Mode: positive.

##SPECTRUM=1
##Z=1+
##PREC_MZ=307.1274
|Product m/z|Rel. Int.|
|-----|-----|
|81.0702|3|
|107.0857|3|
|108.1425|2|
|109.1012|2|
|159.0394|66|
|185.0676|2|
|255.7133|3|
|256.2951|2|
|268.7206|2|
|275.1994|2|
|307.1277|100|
Unassigned. Retention 5.9 min.

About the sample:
Species: Rattus norvegicus
Instrument: Q Exactive
Preparation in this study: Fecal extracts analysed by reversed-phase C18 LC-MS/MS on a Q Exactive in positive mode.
Treatment: control diet
Material: feces
Setting: chronic disruption of rhythms
Title: ONR Primary - Rat - fecal
